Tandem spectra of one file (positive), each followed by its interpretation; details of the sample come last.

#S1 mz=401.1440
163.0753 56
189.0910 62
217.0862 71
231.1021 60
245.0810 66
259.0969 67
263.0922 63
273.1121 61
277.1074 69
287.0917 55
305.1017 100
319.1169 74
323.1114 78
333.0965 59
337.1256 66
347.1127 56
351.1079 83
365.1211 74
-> C18H25O10+; most likely C18H24O10 as [M+H]+. No structure assigned. tR 12.2 min.

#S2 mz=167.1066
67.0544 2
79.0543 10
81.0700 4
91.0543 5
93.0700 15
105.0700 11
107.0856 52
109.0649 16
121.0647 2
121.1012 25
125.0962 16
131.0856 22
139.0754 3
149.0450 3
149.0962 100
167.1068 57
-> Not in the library, but it fragments like Anatoxin A (CC(=O)C1=CCCC2CCC1N2) offset by +0.9840 = +O -HN. Ion C10H15O2+, neutral C10H14O2. Reads as NH replaced by O (such as amide to acid). The scaffold is a hypothesis. tR 12.4 min.

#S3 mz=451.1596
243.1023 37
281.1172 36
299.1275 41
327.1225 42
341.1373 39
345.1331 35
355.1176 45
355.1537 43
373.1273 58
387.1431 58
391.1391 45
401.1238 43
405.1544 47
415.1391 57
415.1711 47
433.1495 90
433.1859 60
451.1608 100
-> Peaks explained: 433.1495 C22H25O9+, 373.1273 C20H21O7+. The ion is C22H27O10+. tR 13.7 min.

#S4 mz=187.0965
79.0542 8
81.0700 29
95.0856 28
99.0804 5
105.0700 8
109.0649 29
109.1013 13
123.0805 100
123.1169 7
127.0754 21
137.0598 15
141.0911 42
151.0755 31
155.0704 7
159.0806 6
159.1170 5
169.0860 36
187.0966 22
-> Main product ions: 169.0860 C9H13O3+, 151.0755 C9H11O2+, 141.0911 C8H13O2+, 123.0805 C8H11O+, 109.0649 C7H9O+, 81.0700 C6H9+. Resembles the [M+H]+ spectrum of Hydroxyphenyllactic acid (O=C(O)C(O)Cc1ccc(O)cc1, m/z 183.0652); the precursor differs by +H4. That gives C9H14O4 ([M+H]+). Treat the relationship as a lead only. tR 13.7 min.

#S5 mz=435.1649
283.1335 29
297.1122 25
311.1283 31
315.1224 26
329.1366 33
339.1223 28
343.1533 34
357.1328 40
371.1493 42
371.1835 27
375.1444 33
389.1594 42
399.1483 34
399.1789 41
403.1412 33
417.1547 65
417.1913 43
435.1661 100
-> Fragment formulas: 417.1547 C22H25O8+, 389.1594 C21H25O7+. The ion is C22H27O9+. tR 13.8 min.

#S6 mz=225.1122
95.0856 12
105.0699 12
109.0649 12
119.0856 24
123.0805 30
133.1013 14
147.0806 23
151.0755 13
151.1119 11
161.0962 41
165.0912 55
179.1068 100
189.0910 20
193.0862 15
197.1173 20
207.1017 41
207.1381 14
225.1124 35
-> Peaks explained: 207.1017 C12H15O3+, 179.1068 C11H15O2+, 165.0912 C10H13O2+, 161.0962 C11H13O+, 147.0806 C10H11O+, 123.0805 C8H11O+. Level 3: related to the [M+H]+ ion of Hydroxyphenyllactic acid, O=C(O)C(O)Cc1ccc(O)cc1, with +C3H6 (+42.0470 Da). That gives C12H16O4 ([M+H]+). The link is tentative. tR 14.1 min.

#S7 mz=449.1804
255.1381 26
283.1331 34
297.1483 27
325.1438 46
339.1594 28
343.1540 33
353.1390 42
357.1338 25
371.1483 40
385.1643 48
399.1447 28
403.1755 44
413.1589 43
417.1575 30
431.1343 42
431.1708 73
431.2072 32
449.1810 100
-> The ion is C23H29O9+. tR 14.4 min.

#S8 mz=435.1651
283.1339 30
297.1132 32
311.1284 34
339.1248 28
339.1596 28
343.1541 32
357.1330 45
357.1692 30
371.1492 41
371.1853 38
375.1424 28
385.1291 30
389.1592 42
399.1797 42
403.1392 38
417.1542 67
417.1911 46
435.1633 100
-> Fragments: 417.1542 C22H25O8+, 403.1392 C21H23O8+, 389.1592 C21H25O7+, 371.1492 C21H23O6+, 357.1330 C20H21O6+, 311.1284 C19H19O4+. The ion is C22H27O9+. tR 14.4 min.

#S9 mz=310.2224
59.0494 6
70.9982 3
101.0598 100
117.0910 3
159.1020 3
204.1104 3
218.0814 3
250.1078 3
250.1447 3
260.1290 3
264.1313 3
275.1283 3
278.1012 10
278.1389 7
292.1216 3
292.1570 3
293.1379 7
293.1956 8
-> C14H32NO6+; most likely C14H28O6 as [M+NH4]+. No structure assigned. tR 14.5 min.

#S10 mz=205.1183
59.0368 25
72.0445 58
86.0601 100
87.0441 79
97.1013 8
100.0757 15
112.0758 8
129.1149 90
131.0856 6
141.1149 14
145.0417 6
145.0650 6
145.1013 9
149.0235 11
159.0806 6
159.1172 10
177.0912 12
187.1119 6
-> Peaks explained: 100.0757 C5H10NO+, 87.0441 C4H7O2+, 86.0601 C4H8NO+, 72.0445 C3H6NO+. C8H17N2O4+; most likely C8H16N2O4 as [M+H]+. No structure assigned. tR 14.8 min.
Possible structures for C8H16N2O4 [M+H]+ (probability): (8-amino-8-oxooctyl) nitrate, NC(=O)CCCCCCCO[N+](=O)[O-] (0.37); other (0.63)

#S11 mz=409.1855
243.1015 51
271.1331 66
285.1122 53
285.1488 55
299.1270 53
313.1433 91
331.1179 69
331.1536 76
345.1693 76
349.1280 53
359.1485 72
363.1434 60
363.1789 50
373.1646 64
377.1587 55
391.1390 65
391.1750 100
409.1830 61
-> Unknown. tR 14.9 min.

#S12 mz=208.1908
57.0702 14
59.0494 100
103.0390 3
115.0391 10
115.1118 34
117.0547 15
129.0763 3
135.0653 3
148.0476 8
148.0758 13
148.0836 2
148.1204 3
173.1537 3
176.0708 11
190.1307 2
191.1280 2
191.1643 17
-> Peaks explained: 191.1643 C10H23O3+, 115.1118 C7H15O+, 59.0494 C3H7O+, 57.0702 C4H9+. C10H26NO3+; most likely C10H22O3 as [M+NH4]+. No structure assigned. Class: Organooxygen compounds. tR 15.4 min.

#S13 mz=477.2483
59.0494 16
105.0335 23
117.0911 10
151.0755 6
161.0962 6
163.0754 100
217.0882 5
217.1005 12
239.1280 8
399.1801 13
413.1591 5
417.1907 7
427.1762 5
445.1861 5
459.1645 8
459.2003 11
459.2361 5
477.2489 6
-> Main product ions: 399.1801 C23H27O6+, 217.1005 C17H13+, 163.0754 C10H11O2+, 117.0911 C6H13O2+, 105.0335 C7H5O+, 59.0494 C3H7O+. The ion is C26H37O8+. tR 16.1 min.

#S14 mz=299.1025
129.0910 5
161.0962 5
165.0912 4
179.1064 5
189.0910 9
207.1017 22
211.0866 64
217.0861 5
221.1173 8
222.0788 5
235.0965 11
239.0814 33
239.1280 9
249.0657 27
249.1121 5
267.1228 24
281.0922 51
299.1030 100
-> C16H15N2O4+; most likely C16H14N2O4 as [M+H]+. No structure assigned. tR 16.1 min.

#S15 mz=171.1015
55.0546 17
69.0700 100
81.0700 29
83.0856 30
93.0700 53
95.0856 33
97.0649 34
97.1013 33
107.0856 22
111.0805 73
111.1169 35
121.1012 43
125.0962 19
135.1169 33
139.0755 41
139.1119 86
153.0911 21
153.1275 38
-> Level 3: related to the [M+H]+ ion of Allyl hexanoate, C=CCOC(=O)CCCCC, with +O -H2 (+13.9793 Da). So [M+H]+ of C9H14O3. The link is tentative. tR 16.1 min.

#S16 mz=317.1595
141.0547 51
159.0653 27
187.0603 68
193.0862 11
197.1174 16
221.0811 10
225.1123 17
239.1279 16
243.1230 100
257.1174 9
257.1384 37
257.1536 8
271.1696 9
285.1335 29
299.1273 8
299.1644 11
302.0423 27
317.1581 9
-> C15H25O7+; most likely C15H24O7 as [M+H]+. No structure assigned. tR 16.3 min.

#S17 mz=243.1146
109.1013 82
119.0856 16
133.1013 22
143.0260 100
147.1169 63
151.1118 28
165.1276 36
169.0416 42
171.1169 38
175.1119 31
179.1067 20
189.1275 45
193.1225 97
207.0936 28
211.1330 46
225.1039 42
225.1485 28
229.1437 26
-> The ion is C13H20ClO2+. tR 16.9 min.

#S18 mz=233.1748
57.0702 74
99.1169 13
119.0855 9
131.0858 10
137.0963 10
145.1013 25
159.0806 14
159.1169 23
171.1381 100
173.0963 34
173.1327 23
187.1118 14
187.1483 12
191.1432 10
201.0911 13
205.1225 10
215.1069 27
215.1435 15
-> Peaks explained: 171.1381 C10H19O2+, 145.1013 C11H13+, 57.0702 C4H9+. C12H25O4+; most likely C12H24O4 as [M+H]+. No structure assigned. tR 17.4 min.

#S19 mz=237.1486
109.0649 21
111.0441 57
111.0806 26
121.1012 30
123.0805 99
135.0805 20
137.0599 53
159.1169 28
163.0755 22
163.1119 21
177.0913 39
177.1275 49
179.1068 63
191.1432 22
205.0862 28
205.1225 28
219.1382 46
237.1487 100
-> Fragment formulas: 179.1068 C11H15O2+, 123.0805 C8H11O+. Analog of Eremofortin B (C=C(C)C1CC2(C)C(=CC1=O)C1OC1C(O)C2C); mass difference -12.0000, -C. That gives C14H20O3 ([M+H]+). The link is tentative. tR 17.4 min.

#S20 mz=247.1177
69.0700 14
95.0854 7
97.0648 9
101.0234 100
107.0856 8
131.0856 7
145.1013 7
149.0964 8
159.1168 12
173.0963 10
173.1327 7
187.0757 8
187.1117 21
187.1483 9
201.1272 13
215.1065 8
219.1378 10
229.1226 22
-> C11H19O6+; most likely C11H18O6 as [M+H]+. No structure assigned. tR 17.5 min.

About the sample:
Source given for the study: environmental samples
Extract: PPL solid-phase extraction
Method: laboratory 24
Material: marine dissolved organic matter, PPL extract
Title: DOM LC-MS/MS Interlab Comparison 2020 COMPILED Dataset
